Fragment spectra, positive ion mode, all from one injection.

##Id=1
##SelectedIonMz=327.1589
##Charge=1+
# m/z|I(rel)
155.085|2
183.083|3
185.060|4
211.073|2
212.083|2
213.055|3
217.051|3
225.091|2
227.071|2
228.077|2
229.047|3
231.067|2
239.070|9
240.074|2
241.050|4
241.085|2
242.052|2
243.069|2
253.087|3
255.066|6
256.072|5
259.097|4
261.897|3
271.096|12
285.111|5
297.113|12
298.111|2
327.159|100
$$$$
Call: The ion is C20H23O4+. Eluted at 698 s.
Fragment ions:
- 327.159 = C20H23O4+ (precursor)
- 297.113 = C18H17O4+
- 285.111 = C17H17O4+
- 271.096 = C16H15O4+
- 259.097 = C15H15O4+
- 256.072 = C15H12O4+•
- 255.066 = C15H11O4+
- 253.087 = C16H13O3+
- 241.085 = C15H13O3+
- 241.050 = C14H9O4+
- 239.070 = C15H11O3+
- 228.077 = C14H12O3+•
- 227.071 = C14H11O3+
- 225.091 = C15H13O2+
- 213.055 = C13H9O3+
- 212.083 = C14H12O2+•
- 185.060 = C12H9O2+
- 155.085 = C12H11+

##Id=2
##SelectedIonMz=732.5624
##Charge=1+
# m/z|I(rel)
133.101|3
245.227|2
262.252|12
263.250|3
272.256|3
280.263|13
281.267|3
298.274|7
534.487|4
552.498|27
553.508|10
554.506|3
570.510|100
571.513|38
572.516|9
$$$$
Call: Ion C40H78NO10+, likely [M+H]+ of C40H77NO10; structure open. Likely class: Sphingolipids. Eluted at 662 s.
Fragment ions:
- 570.510 = C34H68NO5+
- 552.498 = C34H66NO4+
- 534.487 = C34H64NO3+
- 298.274 = C18H36NO2+
- 280.263 = C18H34NO+
- 262.252 = C18H32N+

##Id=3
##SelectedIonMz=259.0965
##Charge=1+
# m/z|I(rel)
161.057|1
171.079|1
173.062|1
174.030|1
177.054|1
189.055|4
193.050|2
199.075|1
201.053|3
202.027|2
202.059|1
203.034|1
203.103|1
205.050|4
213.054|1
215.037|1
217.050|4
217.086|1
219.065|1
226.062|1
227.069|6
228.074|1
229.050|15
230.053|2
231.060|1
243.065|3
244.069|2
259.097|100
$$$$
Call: The ion is C15H15O4+. Likely class: Coumarins and derivatives. Eluted at 711 s.
Fragment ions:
- 259.097 = C15H15O4+ (precursor)
- 243.065 = C14H11O4+
- 229.050 = C13H9O4+
- 227.069 = C14H11O3+
- 219.065 = C12H11O4+
- 217.086 = C13H13O3+
- 217.050 = C12H9O4+
- 213.054 = C13H9O3+
- 205.050 = C11H9O4+
- 203.034 = C11H7O4+
- 199.075 = C13H11O2+
- 193.050 = C10H9O4+
- 189.055 = C11H9O3+
- 177.054 = C10H9O3+

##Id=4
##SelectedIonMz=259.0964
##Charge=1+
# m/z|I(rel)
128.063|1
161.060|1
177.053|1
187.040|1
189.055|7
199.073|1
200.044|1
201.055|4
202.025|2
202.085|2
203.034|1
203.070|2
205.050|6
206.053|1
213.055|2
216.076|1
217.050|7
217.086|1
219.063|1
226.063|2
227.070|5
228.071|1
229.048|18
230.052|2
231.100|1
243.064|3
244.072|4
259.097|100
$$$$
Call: The ion is C15H15O4+. Likely class: Coumarins and derivatives. Eluted at 712 s.
Fragment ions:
- 259.097 = C15H15O4+ (precursor)
- 244.072 = C14H12O4+•
- 243.064 = C14H11O4+
- 229.048 = C13H9O4+
- 227.070 = C14H11O3+
- 226.063 = C14H10O3+•
- 217.086 = C13H13O3+
- 217.050 = C12H9O4+
- 213.055 = C13H9O3+
- 205.050 = C11H9O4+
- 203.070 = C12H11O3+
- 203.034 = C11H7O4+
- 201.055 = C12H9O3+
- 189.055 = C11H9O3+
- 187.040 = C11H7O3+
- 177.053 = C10H9O3+
- 161.060 = C10H9O2+

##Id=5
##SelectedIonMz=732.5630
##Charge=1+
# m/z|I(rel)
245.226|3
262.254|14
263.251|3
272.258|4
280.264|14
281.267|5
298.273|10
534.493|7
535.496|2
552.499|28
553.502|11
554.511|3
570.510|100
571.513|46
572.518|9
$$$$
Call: Ion C40H78NO10+, likely [M+H]+ of C40H77NO10; structure open. Likely class: Sphingolipids. Eluted at 660 s.
Fragment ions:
- 570.510 = C34H68NO5+
- 552.499 = C34H66NO4+
- 298.273 = C18H36NO2+
- 280.264 = C18H34NO+
- 262.254 = C18H32N+

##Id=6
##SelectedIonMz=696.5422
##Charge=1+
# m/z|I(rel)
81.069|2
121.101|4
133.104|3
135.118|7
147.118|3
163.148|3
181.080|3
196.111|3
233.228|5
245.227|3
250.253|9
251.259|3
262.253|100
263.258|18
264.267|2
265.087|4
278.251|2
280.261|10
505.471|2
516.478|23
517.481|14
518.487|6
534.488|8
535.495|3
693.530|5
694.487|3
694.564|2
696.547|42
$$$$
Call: The ion is C40H74NO8+. Likely class: Sphingolipids. Eluted at 689 s.
Fragment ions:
- 696.547 = C40H74NO8+ (precursor)
- 534.488 = C34H64NO3+
- 517.481 = C31H65O5+
- 516.478 = C34H62NO2+
- 265.087 = C17H13O3+
- 262.253 = C18H32N+
- 250.253 = C17H32N+
- 121.101 = C9H13+

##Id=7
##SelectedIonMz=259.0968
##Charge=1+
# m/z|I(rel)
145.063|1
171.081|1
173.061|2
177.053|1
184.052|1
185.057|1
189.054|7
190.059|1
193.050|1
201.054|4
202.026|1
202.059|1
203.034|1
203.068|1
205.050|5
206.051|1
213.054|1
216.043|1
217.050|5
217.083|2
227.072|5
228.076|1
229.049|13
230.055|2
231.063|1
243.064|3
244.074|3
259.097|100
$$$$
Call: Ion C15H15O4+, likely [M+H]+ of C15H14O4; structure open. Likely class: Coumarins and derivatives. Eluted at 679 s.
Fragment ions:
- 259.097 = C15H15O4+ (precursor)
- 243.064 = C14H11O4+
- 229.049 = C13H9O4+
- 217.050 = C12H9O4+
- 213.054 = C13H9O3+
- 205.050 = C11H9O4+
- 203.034 = C11H7O4+
- 201.054 = C12H9O3+
- 193.050 = C10H9O4+
- 189.054 = C11H9O3+
- 171.081 = C12H11O+
Chance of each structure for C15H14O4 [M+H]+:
- 0.24 Xanthoxyletin, COc1c2c(cc3oc(=O)ccc13)OC(C)(C)C=C2
- 0.07 5-Methoxyseselin, COc1cc2c(c3oc(=O)ccc13)C=CC(C)(C)O2
- 0.69 something else

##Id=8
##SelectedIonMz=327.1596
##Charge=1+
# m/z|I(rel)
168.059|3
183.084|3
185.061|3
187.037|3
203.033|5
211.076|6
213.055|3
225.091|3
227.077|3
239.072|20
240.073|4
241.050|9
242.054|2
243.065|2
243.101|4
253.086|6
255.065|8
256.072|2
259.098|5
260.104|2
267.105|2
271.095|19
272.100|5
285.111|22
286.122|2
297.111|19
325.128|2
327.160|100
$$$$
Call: Ion C20H23O4+, likely [M+H]+ of C20H22O4; structure open. Eluted at 664 s.
Fragment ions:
- 327.160 = C20H23O4+ (precursor)
- 297.111 = C18H17O4+
- 285.111 = C17H17O4+
- 271.095 = C16H15O4+
- 255.065 = C15H11O4+
- 253.086 = C16H13O3+
- 243.101 = C15H15O3+
- 243.065 = C14H11O4+
- 241.050 = C14H9O4+
- 225.091 = C15H13O2+
- 213.055 = C13H9O3+
- 211.076 = C14H11O2+
- 203.033 = C11H7O4+
Chance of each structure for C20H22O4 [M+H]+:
- 0.29 Dentatin, C=CC(C)(C)c1c2c(c(OC)c3ccc(=O)oc13)C=CC(C)(C)O2
- 0.17 C=CC(C)(C)c1c(OC)c2c(c3ccc(=O)oc13)OC(C)(C)C=C2
- 0.54 something else

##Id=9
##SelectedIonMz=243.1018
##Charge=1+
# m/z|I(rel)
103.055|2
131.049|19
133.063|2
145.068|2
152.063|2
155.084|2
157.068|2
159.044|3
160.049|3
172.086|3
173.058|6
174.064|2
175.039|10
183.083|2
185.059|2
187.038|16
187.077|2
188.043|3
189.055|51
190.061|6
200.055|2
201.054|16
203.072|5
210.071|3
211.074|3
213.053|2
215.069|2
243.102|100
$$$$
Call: The ion is C15H15O3+. Likely class: Coumarins and derivatives. Eluted at 650 s.
Fragment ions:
- 243.102 = C15H15O3+ (precursor)
- 211.074 = C14H11O2+
- 201.054 = C12H9O3+
- 189.055 = C11H9O3+
- 187.038 = C11H7O3+
- 185.059 = C12H9O2+
- 175.039 = C10H7O3+
- 159.044 = C10H7O2+
- 155.084 = C12H11+
- 131.049 = C9H7O+

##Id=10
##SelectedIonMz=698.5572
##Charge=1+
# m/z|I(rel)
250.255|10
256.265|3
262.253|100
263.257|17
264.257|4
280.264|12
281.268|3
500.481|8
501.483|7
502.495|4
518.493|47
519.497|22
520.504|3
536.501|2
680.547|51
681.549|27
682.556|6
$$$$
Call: Ion C40H76NO8+, likely [M+H]+ of C40H75NO8; structure open. Likely class: Sphingolipids. Eluted at 711 s.
Fragment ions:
- 680.547 = C40H74NO7+
- 518.493 = C34H64NO2+
- 500.481 = C34H62NO+
- 280.264 = C18H34NO+
- 262.253 = C18H32N+

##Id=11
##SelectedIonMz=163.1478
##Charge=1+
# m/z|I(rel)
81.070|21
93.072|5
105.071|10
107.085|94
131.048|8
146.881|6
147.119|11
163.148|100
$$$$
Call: The ion is C12H19+. Eluted at 657 s.
Fragment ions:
- 163.148 = C12H19+ (precursor)
- 107.085 = C8H11+
- 81.070 = C6H9+

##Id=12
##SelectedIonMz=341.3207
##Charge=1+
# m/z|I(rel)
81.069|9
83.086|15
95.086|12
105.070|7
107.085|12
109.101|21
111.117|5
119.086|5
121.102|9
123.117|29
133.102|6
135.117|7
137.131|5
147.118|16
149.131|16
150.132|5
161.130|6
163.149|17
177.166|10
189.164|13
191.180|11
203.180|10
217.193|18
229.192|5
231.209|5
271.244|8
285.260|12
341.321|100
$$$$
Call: The ion is C25H41+. Eluted at 669 s.
Fragment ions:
- 341.321 = C25H41+ (precursor)
- 203.180 = C15H23+
- 191.180 = C14H23+
- 189.164 = C14H21+
- 135.117 = C10H15+
- 133.102 = C10H13+
- 123.117 = C9H15+
- 121.102 = C9H13+
- 119.086 = C9H11+
- 111.117 = C8H15+
- 109.101 = C8H13+
- 107.085 = C8H11+
- 105.070 = C8H9+
- 95.086 = C7H11+
- 83.086 = C6H11+
- 81.069 = C6H9+

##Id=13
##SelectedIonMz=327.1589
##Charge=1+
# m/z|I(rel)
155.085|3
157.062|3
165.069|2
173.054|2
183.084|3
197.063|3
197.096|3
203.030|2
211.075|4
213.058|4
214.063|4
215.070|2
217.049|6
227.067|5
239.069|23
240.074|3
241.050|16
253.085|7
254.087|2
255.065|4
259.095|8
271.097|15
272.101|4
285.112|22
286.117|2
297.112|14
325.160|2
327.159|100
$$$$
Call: Ion C20H23O4+, likely [M+H]+ of C20H22O4; structure open. Eluted at 666 s.
Fragment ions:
- 327.159 = C20H23O4+ (precursor)
- 297.112 = C18H17O4+
- 285.112 = C17H17O4+
- 271.097 = C16H15O4+
- 259.095 = C15H15O4+
- 255.065 = C15H11O4+
- 253.085 = C16H13O3+
- 241.050 = C14H9O4+
- 239.069 = C15H11O3+
- 217.049 = C12H9O4+
- 215.070 = C13H11O3+
- 211.075 = C14H11O2+
- 197.096 = C14H13O+
- 165.069 = C13H9+
- 155.085 = C12H11+
Chance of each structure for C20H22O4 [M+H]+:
- 0.29 Dentatin, C=CC(C)(C)c1c2c(c(OC)c3ccc(=O)oc13)C=CC(C)(C)O2
- 0.17 C=CC(C)(C)c1c(OC)c2c(c3ccc(=O)oc13)OC(C)(C)C=C2
- 0.54 something else

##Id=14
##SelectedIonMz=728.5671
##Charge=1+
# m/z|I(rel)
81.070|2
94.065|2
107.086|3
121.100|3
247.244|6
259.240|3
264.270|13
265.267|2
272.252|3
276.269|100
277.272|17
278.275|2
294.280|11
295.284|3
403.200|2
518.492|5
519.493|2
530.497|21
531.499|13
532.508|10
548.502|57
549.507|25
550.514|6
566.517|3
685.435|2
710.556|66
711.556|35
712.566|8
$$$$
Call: Lipid HexCer 35:2;O3 (C41H77NO9, [M+H]+); chains and positions are not fixed. Eluted at 703 s.
Fragment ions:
- 710.556 = C41H76NO8+
- 548.502 = C35H66NO3+
- 532.508 = C35H66NO2+
- 531.499 = C32H67O5+
- 518.492 = C34H64NO2+
- 294.280 = C19H36NO+
- 276.269 = C19H34N+
- 264.270 = C18H34N+

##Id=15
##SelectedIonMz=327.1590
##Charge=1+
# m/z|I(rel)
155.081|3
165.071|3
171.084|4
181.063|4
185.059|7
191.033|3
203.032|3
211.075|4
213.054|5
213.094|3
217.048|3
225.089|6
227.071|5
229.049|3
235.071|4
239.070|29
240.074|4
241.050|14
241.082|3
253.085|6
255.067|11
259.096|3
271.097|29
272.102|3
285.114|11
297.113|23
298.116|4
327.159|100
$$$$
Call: Ion C20H23O4+, likely [M+H]+ of C20H22O4; structure open. Eluted at 663 s.
Fragment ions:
- 327.159 = C20H23O4+ (precursor)
- 297.113 = C18H17O4+
- 271.097 = C16H15O4+
- 259.096 = C15H15O4+
- 253.085 = C16H13O3+
- 241.050 = C14H9O4+
- 239.070 = C15H11O3+
- 229.049 = C13H9O4+
- 213.054 = C13H9O3+
- 211.075 = C14H11O2+
- 191.033 = C10H7O4+
- 185.059 = C12H9O2+
Chance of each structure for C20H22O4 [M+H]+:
- 0.29 Dentatin, C=CC(C)(C)c1c2c(c(OC)c3ccc(=O)oc13)C=CC(C)(C)O2
- 0.17 C=CC(C)(C)c1c(OC)c2c(c3ccc(=O)oc13)OC(C)(C)C=C2
- 0.54 something else

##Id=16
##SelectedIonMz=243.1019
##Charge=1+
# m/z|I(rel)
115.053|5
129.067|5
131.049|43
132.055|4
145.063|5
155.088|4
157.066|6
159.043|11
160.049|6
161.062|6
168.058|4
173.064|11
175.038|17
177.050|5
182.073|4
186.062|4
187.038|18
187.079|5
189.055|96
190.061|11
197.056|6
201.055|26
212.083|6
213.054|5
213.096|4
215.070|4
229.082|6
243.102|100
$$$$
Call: The ion is C15H15O3+. Likely class: Coumarins and derivatives. Eluted at 684 s.
Fragment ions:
- 243.102 = C15H15O3+ (precursor)
- 215.070 = C13H11O3+
- 213.054 = C13H9O3+
- 201.055 = C12H9O3+
- 189.055 = C11H9O3+
- 187.038 = C11H7O3+
- 175.038 = C10H7O3+
- 159.043 = C10H7O2+
- 131.049 = C9H7O+
- 115.053 = C9H7+

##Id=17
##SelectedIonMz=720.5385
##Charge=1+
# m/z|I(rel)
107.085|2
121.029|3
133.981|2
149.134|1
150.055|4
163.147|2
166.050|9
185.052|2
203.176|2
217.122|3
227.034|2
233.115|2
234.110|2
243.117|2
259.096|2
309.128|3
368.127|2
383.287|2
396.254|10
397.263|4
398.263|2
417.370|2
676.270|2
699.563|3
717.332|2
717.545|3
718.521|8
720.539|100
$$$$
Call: Lipid HexCer 34:2;O2 (C40H75NO8, [M+Na]+); chains and positions are not fixed. This ion alone may not settle the call. Eluted at 711 s.
Fragment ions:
- 720.539 = C40H75NNaO8+ (precursor)
- 417.370 = C26H50NaO2+
- 396.254 = C25H34NO3+
- 259.096 = C15H15O4+
- 243.117 = C19H15+
- 234.110 = C11H17NNaO3+
- 233.115 = C12H18NaO3+
- 217.122 = C14H17O2+
- 166.050 = C8H8NO3+
- 150.055 = C8H8NO2+
- 121.029 = C7H5O2+
- 107.085 = C8H11+

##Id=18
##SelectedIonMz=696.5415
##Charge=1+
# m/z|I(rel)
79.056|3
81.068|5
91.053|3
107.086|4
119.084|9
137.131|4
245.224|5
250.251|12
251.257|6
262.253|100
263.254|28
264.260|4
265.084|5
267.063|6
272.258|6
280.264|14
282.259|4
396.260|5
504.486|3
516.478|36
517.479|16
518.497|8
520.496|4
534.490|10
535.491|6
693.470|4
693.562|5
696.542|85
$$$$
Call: The ion is C40H74NO8+. Likely class: Sphingolipids. Eluted at 688 s.
Fragment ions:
- 696.542 = C40H74NO8+ (precursor)
- 534.490 = C34H64NO3+
- 516.478 = C34H62NO2+
- 396.260 = C18H38NO8+
- 280.264 = C18H34NO+
- 272.258 = C16H34NO2+
- 262.253 = C18H32N+
- 250.251 = C17H32N+

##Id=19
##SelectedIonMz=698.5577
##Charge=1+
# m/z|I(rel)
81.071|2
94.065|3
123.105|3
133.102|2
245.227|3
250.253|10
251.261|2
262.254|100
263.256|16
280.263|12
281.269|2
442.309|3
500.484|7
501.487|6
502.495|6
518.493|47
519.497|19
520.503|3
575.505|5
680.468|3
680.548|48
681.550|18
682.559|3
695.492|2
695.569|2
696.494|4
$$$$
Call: Ion C40H76NO8+, likely [M+H]+ of C40H75NO8; structure open. Likely class: Sphingolipids. Eluted at 705 s.
Fragment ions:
- 680.548 = C40H74NO7+
- 575.505 = C37H67O4+
- 518.493 = C34H64NO2+
- 502.495 = C34H64NO+
- 501.487 = C31H65O4+
- 500.484 = C34H62NO+
- 280.263 = C18H34NO+
- 262.254 = C18H32N+
- 250.253 = C17H32N+

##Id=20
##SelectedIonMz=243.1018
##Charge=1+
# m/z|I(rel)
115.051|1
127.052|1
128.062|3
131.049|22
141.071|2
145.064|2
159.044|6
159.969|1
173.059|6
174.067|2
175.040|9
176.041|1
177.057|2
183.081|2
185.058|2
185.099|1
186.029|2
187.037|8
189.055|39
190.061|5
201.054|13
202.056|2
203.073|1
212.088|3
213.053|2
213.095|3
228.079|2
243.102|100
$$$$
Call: The ion is C15H15O3+. Likely class: Coumarins and derivatives. Eluted at 681 s.
Fragment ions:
- 243.102 = C15H15O3+ (precursor)
- 213.053 = C13H9O3+
- 201.054 = C12H9O3+
- 189.055 = C11H9O3+
- 173.059 = C11H9O2+
- 159.044 = C10H7O2+
- 145.064 = C10H9O+
- 141.071 = C11H9+
- 131.049 = C9H7O+

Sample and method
Sample origin: Citrus sinensis
MS platform: maXis 4G
Preparation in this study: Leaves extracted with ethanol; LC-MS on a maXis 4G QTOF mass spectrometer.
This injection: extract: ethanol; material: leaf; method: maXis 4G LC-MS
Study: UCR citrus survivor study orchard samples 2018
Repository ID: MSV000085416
